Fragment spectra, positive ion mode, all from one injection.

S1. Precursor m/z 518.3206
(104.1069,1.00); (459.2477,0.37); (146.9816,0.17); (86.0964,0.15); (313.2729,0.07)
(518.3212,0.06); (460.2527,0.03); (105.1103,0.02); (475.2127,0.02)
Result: LPC 16:0, C24H50NO7P, [M+Na]+ (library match). It comes off at 377 s.
Peak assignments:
m/z 86.0964 C5H12N+
m/z 104.1069 C5H14NO+
m/z 146.9816 C2H5NaO4P+
m/z 313.2729 C19H37O3+
m/z 459.2477 C21H41NaO7P+ (loss of C3H9N)
m/z 518.3212 C24H50NNaO7P+ (precursor)

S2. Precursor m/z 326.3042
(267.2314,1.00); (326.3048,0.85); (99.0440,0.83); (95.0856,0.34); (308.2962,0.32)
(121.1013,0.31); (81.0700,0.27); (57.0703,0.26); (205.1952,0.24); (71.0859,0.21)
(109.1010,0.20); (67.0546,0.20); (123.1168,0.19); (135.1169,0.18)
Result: Likely formula C20H40NO2 ([M]+, ion C20H40NO2+). Confidence 0.92. It comes off at 379 s.
Peak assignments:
m/z 57.0703 C4H9+
m/z 67.0546 C5H7+
m/z 71.0859 C5H11+
m/z 81.0700 C6H9+
m/z 95.0856 C7H11+
m/z 99.0440 C5H7O2+
m/z 109.1010 C8H13+
m/z 121.1013 C9H13+
m/z 123.1168 C9H15+
m/z 135.1169 C10H15+
m/z 267.2314 C17H31O2+ (loss of C3H9N)
m/z 326.3048 C20H40NO2+ (precursor)

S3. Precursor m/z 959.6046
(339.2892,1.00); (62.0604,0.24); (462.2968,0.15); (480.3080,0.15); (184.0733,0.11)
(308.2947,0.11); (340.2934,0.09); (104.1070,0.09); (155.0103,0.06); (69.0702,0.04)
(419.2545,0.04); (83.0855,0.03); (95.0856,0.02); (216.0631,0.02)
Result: Ion formula C46H93N2O14P2+; adduct and structure open. Confidence 0.94. It comes off at 380 s.
Peak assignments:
m/z 62.0604 C2H8NO+
m/z 69.0702 C5H9+
m/z 104.1070 C5H14NO+
m/z 155.0103 C3H8O5P+
m/z 184.0733 C5H15NO4P+
m/z 308.2947 C20H38NO+
m/z 339.2892 C21H39O3+
m/z 462.2968 C23H45NO6P+
m/z 480.3080 C23H47NO7P+

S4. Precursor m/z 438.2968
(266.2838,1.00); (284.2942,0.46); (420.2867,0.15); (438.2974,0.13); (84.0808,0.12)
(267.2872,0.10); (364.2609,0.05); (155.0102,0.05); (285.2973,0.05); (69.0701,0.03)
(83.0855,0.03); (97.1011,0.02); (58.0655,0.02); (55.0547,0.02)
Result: Lipid LPE O-16:1 (C21H44NO6P, [M+H]+), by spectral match. It comes off at 380 s.
Peak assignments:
m/z 83.0855 C6H11+
m/z 84.0808 C5H10N+
m/z 97.1011 C7H13+
m/z 155.0102 C3H8O5P+
m/z 266.2838 C18H36N+
m/z 284.2942 C18H38NO+
m/z 364.2609 C18H39NO4P+ (loss of C3H6O2)
m/z 420.2867 C21H43NO5P+ (loss of H2O)
m/z 438.2974 C21H45NO6P+ (precursor)

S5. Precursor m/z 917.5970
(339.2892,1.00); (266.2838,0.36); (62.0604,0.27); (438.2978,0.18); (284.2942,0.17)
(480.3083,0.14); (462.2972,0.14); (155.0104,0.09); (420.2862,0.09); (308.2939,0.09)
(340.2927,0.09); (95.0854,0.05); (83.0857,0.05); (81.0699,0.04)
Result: No confident match or formula. It comes off at 380 s.

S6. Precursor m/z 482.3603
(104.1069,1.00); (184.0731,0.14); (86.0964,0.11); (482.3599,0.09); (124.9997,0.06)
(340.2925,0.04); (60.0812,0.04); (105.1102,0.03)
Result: [M+H]+ of LPC O-16:0, C24H52NO6P; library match, given at the level the spectrum supports. It comes off at 380 s.
Peak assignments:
m/z 60.0812 C3H10N+
m/z 86.0964 C5H12N+
m/z 104.1069 C5H14NO+
m/z 124.9997 C2H6O4P+
m/z 184.0731 C5H15NO4P+
m/z 482.3599 C24H53NO6P+ (precursor)

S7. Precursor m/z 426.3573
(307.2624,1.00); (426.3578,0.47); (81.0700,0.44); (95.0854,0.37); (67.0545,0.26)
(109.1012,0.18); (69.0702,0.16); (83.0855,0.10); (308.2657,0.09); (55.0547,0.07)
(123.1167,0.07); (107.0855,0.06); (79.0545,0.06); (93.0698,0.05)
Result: Best ion formula, uncertain: C25H48NO4+. Confidence 0.77. It comes off at 382 s.
Peak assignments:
m/z 55.0547 C4H7+
m/z 67.0545 C5H7+
m/z 69.0702 C5H9+
m/z 79.0545 C6H7+
m/z 81.0700 C6H9+
m/z 83.0855 C6H11+
m/z 93.0698 C7H9+
m/z 95.0854 C7H11+
m/z 107.0855 C8H11+
m/z 109.1012 C8H13+
m/z 123.1167 C9H15+
m/z 307.2624 C20H35O2+
m/z 426.3578 C25H48NO4+ (precursor)

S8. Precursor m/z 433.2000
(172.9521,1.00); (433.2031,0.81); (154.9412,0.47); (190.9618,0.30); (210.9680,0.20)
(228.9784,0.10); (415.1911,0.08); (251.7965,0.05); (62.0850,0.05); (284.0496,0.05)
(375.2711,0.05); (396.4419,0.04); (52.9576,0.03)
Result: No confident match or formula. It comes off at 382 s.

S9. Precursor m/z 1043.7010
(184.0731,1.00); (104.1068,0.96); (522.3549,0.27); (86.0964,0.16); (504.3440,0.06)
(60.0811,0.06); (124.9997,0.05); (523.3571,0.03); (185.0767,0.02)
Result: Ion formula C52H105N2O14P2+; adduct and structure open. Confidence 0.99. It comes off at 382 s.
Peak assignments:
m/z 60.0811 C3H10N+
m/z 86.0964 C5H12N+
m/z 104.1068 C5H14NO+
m/z 124.9997 C2H6O4P+
m/z 184.0731 C5H15NO4P+
m/z 504.3440 C26H51NO6P+

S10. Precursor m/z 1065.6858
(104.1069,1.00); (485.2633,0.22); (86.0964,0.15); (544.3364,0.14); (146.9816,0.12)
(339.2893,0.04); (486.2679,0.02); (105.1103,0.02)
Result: Ion formula C52H104N2NaO14P2+; adduct and structure open. Confidence 0.99. It comes off at 383 s.
Peak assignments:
m/z 86.0964 C5H12N+
m/z 104.1069 C5H14NO+
m/z 146.9816 C2H5NaO4P+

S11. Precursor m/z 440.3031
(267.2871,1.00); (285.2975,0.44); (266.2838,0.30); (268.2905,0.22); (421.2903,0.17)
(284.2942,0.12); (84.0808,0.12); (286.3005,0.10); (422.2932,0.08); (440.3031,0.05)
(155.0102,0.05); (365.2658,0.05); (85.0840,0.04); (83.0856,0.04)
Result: Not annotated. It comes off at 383 s.

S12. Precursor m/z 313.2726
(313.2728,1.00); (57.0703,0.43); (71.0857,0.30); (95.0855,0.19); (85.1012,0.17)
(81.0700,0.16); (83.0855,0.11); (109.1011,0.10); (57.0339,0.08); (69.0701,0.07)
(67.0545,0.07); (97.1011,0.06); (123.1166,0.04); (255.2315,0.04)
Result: Ion formula C19H37O3+; adduct and structure open. Class: Glycerolipids. Confidence 1.00. It comes off at 385 s.
Peak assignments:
m/z 57.0339 C3H5O+
m/z 57.0703 C4H9+
m/z 67.0545 C5H7+
m/z 69.0701 C5H9+
m/z 71.0857 C5H11+
m/z 81.0700 C6H9+
m/z 83.0855 C6H11+
m/z 85.1012 C6H13+
m/z 95.0855 C7H11+
m/z 97.1011 C7H13+
m/z 109.1011 C8H13+
m/z 123.1166 C9H15+
m/z 255.2315 C16H31O2+ (loss of C3H6O)
m/z 313.2728 C19H37O3+ (precursor)

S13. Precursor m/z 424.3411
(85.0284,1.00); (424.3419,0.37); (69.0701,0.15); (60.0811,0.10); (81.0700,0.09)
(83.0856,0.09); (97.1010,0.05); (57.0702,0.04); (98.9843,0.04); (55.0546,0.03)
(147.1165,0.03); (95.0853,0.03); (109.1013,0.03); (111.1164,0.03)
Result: Ion formula C25H46NO4+; adduct and structure open. Confidence 1.00. It comes off at 386 s.
Peak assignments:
m/z 60.0811 C3H10N+
m/z 69.0701 C5H9+
m/z 81.0700 C6H9+
m/z 83.0856 C6H11+
m/z 85.0284 C4H5O2+
m/z 97.1010 C7H13+
m/z 424.3419 C25H46NO4+ (precursor)

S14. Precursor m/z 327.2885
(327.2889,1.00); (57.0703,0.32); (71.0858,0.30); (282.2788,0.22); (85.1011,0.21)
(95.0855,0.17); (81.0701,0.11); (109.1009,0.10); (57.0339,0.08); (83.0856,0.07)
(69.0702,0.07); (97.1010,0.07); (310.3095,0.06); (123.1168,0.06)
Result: Ion formula C20H39O3+; adduct and structure open. Confidence 1.00. It comes off at 387 s.
Peak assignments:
m/z 57.0339 C3H5O+
m/z 57.0703 C4H9+
m/z 69.0702 C5H9+
m/z 71.0858 C5H11+
m/z 81.0701 C6H9+
m/z 83.0856 C6H11+
m/z 85.1011 C6H13+
m/z 95.0855 C7H11+
m/z 97.1010 C7H13+
m/z 109.1009 C8H13+
m/z 123.1168 C9H15+
m/z 327.2889 C20H39O3+ (precursor)

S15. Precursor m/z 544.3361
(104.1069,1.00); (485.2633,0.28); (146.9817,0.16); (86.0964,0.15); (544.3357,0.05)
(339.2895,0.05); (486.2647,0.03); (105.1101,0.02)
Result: LPC 18:1, C26H52NO7P, [M+Na]+ (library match). It comes off at 387 s.
Peak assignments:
m/z 86.0964 C5H12N+
m/z 104.1069 C5H14NO+
m/z 146.9817 C2H5NaO4P+
m/z 339.2895 C21H39O3+
m/z 485.2633 C23H43NaO7P+ (loss of C3H9N)
m/z 544.3357 C26H52NNaO7P+ (precursor)

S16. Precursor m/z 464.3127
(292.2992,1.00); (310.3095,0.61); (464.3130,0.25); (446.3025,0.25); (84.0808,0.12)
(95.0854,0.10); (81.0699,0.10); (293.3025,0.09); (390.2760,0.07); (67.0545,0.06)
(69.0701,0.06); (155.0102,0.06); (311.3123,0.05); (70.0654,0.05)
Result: Ion formula C23H47NO6P+; adduct and structure open. Confidence 1.00. It comes off at 388 s.
Peak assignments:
m/z 67.0545 C5H7+
m/z 69.0701 C5H9+
m/z 70.0654 C4H8N+
m/z 81.0699 C6H9+
m/z 84.0808 C5H10N+
m/z 95.0854 C7H11+
m/z 155.0102 C3H8O5P+
m/z 292.2992 C20H38N+
m/z 310.3095 C20H40NO+
m/z 390.2760 C20H41NO4P+ (loss of C3H6O2)
m/z 446.3025 C23H45NO5P+ (loss of H2O)
m/z 464.3130 C23H47NO6P+ (precursor)

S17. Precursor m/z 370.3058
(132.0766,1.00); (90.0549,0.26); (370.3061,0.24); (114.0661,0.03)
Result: Likely formula C20H39N3O3 ([M+H]+, ion C20H40N3O3+). Confidence 0.98. It comes off at 388 s.
Peak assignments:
m/z 90.0549 C3H8NO2+
m/z 132.0766 C4H10N3O2+
m/z 370.3061 C20H40N3O3+ (precursor)

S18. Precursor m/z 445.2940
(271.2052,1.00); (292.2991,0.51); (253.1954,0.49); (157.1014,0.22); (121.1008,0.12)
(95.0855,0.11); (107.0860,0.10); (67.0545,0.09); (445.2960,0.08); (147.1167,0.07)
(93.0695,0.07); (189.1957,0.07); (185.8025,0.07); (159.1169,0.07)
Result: Likely formula C27H40O5 ([M+H]+, ion C27H41O5+). Class: Steroids and steroid derivatives. Confidence 0.92. It comes off at 388 s.
Peak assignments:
m/z 67.0545 C5H7+
m/z 93.0695 C7H9+
m/z 95.0855 C7H11+
m/z 107.0860 C8H11+
m/z 121.1008 C9H13+
m/z 147.1167 C11H15+
m/z 157.1014 C12H13+
m/z 159.1169 C12H15+
m/z 253.1954 C19H25+
m/z 271.2052 C19H27O+
m/z 445.2960 C27H41O5+ (precursor)

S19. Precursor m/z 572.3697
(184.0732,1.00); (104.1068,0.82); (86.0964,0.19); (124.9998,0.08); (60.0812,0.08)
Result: Fragments are those of a lysophosphatidylcholine. Mass fits LPC 22:4, C30H54NO7P, as [M+H]+. It comes off at 389 s.
Peak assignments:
m/z 60.0812 C3H10N+
m/z 86.0964 C5H12N+
m/z 104.1068 C5H14NO+
m/z 124.9998 C2H6O4P+
m/z 184.0732 C5H15NO4P+

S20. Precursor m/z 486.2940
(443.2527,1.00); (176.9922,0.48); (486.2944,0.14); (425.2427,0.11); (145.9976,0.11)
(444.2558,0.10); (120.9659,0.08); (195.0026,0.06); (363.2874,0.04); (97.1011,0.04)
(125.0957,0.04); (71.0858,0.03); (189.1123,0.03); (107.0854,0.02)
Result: [M+Na]+ of LPE O-18:2, C23H46NO6P. Confidence 0.90. It comes off at 390 s.
Peak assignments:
m/z 97.1011 C7H13+
m/z 145.9976 C2H6NNaO3P+
m/z 176.9922 C3H7NaO5P+
m/z 195.0026 C3H9NaO6P+
m/z 363.2874 C21H40NaO3+
m/z 425.2427 C21H39NaO5P+ (loss of C2H7NO)
m/z 443.2527 C21H41NaO6P+ (loss of C2H5N)
m/z 486.2944 C23H46NNaO6P+ (precursor)

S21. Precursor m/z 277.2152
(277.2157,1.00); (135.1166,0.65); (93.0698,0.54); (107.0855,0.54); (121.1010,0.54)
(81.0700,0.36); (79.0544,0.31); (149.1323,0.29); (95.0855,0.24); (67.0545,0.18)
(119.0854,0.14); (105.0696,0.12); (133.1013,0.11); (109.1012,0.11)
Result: Ion formula C18H29O2+; adduct and structure open. Confidence 1.00. It comes off at 390 s.
Peak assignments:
m/z 67.0545 C5H7+
m/z 79.0544 C6H7+
m/z 81.0700 C6H9+
m/z 93.0698 C7H9+
m/z 95.0855 C7H11+
m/z 105.0696 C8H9+
m/z 107.0855 C8H11+
m/z 109.1012 C8H13+
m/z 119.0854 C9H11+
m/z 121.1010 C9H13+
m/z 133.1013 C10H13+
m/z 135.1166 C10H15+
m/z 149.1323 C11H17+
m/z 277.2157 C18H29O2+ (precursor)

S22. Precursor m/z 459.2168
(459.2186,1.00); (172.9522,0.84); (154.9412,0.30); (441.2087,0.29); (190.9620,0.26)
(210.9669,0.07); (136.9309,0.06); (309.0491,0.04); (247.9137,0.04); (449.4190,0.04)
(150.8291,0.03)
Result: Unknown. It comes off at 390 s.

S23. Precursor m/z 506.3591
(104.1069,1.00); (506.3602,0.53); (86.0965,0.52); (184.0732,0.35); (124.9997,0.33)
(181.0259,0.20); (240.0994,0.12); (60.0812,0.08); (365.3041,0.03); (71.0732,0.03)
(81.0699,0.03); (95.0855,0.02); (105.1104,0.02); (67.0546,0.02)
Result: [M+H]+ of LPC O-18:2, C26H52NO6P. Confidence 0.93. It comes off at 393 s.
Peak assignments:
m/z 60.0812 C3H10N+
m/z 86.0965 C5H12N+
m/z 104.1069 C5H14NO+
m/z 124.9997 C2H6O4P+
m/z 181.0259 C5H10O5P+
m/z 184.0732 C5H15NO4P+
m/z 240.0994 C8H19NO5P+
m/z 506.3602 C26H53NO6P+ (precursor)

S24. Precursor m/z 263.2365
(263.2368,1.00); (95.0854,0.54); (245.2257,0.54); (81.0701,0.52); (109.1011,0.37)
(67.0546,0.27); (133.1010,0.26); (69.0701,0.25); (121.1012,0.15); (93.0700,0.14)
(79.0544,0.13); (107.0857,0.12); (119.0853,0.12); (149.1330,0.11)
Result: Ion formula C18H31O+; adduct and structure open. May be an in-source fragment. Confidence 1.00. It comes off at 393 s.
Peak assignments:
m/z 67.0546 C5H7+
m/z 69.0701 C5H9+
m/z 79.0544 C6H7+
m/z 81.0701 C6H9+
m/z 93.0700 C7H9+
m/z 95.0854 C7H11+
m/z 107.0857 C8H11+
m/z 109.1011 C8H13+
m/z 119.0853 C9H11+
m/z 121.1012 C9H13+
m/z 133.1010 C10H13+
m/z 149.1330 C11H17+
m/z 245.2257 C18H29+ (loss of H2O)
m/z 263.2368 C18H31O+ (precursor)

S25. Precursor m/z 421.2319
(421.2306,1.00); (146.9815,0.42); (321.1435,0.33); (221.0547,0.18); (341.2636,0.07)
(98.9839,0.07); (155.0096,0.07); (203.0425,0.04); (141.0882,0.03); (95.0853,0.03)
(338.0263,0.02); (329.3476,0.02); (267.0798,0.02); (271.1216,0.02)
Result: Likely formula C18H39O7P ([M+Na]+, ion C18H39NaO7P+). Confidence 0.97. It comes off at 394 s.
Peak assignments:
m/z 95.0853 C7H11+
m/z 141.0882 C6H14NaO2+
m/z 146.9815 C2H5NaO4P+
m/z 221.0547 C6H15NaO5P+
m/z 321.1435 C12H27NaO6P+
m/z 421.2306 C18H39NaO7P+ (precursor)
Candidates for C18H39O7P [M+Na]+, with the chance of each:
Tri(butoxyethyl)phosphate, CCCCOCCOP(=O)(OCCOCCCC)OCCOCCCC 17%
other 83%

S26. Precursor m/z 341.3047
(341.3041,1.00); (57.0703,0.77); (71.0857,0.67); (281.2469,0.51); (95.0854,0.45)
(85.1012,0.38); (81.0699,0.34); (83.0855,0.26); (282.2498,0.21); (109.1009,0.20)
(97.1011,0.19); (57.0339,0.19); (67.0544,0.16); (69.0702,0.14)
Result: Ion formula C21H41O3+; adduct and structure open. May be an in-source fragment. Confidence 1.00. It comes off at 394 s.
Peak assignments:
m/z 57.0339 C3H5O+
m/z 57.0703 C4H9+
m/z 67.0544 C5H7+
m/z 69.0702 C5H9+
m/z 71.0857 C5H11+
m/z 81.0699 C6H9+
m/z 83.0855 C6H11+
m/z 85.1012 C6H13+
m/z 95.0854 C7H11+
m/z 97.1011 C7H13+
m/z 109.1009 C8H13+
m/z 281.2469 C18H33O2+ (loss of C3H8O)
m/z 341.3041 C21H41O3+ (precursor)

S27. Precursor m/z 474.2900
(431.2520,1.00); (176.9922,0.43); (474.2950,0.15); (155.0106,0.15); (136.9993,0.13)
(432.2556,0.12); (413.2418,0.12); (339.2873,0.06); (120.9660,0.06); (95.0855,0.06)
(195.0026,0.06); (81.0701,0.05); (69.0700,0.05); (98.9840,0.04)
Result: No confident match or formula. It comes off at 394 s.

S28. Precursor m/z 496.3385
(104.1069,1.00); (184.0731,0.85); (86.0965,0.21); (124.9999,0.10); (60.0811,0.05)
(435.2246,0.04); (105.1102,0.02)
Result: LPC 16:0, C24H50NO7P, [M+H]+; lysophosphatidylcholine by its class-specific fragments. It comes off at 394 s.
Peak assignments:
m/z 60.0811 C3H10N+
m/z 86.0965 C5H12N+
m/z 104.1069 C5H14NO+
m/z 124.9999 C2H6O4P+
m/z 184.0731 C5H15NO4P+

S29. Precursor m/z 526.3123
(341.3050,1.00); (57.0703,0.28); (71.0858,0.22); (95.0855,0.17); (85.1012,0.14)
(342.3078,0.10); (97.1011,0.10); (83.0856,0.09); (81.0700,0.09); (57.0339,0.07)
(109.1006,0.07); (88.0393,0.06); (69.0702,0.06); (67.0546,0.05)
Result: Ion formula C24H49NO9P+; adduct and structure open. Class: Glycerophospholipids. Confidence 1.00. It comes off at 395 s.
Peak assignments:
m/z 57.0339 C3H5O+
m/z 57.0703 C4H9+
m/z 67.0546 C5H7+
m/z 69.0702 C5H9+
m/z 71.0858 C5H11+
m/z 81.0700 C6H9+
m/z 83.0856 C6H11+
m/z 85.1012 C6H13+
m/z 88.0393 C3H6NO2+
m/z 95.0855 C7H11+
m/z 97.1011 C7H13+
m/z 109.1006 C8H13+
m/z 341.3050 C21H41O3+

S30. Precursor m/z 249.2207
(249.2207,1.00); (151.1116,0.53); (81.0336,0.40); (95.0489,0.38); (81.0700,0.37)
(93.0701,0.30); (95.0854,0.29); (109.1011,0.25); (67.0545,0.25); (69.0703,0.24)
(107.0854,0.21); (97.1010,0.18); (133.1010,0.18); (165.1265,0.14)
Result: Ion formula C17H29O+; adduct and structure open. Confidence 1.00. It comes off at 395 s.
Peak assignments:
m/z 67.0545 C5H7+
m/z 69.0703 C5H9+
m/z 81.0336 C5H5O+
m/z 81.0700 C6H9+
m/z 93.0701 C7H9+
m/z 95.0489 C6H7O+
m/z 95.0854 C7H11+
m/z 97.1010 C7H13+
m/z 107.0854 C8H11+
m/z 109.1011 C8H13+
m/z 133.1010 C10H13+
m/z 151.1116 C10H15O+ (loss of C7H14)
m/z 165.1265 C11H17O+ (loss of C6H12)
m/z 249.2207 C17H29O+ (precursor)

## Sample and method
Source: Homo sapiens
Mass spectrometer: Q Exactive
Time: visit 1
Method: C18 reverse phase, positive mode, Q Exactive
Extract: ethanol-water (9:1)
Treatment: sleep restriction/sleep loss
Material: stool
Data set: ONR Primary - Stool
Keywords: metabolomics, GNPS, Humans, Sleep
Accession: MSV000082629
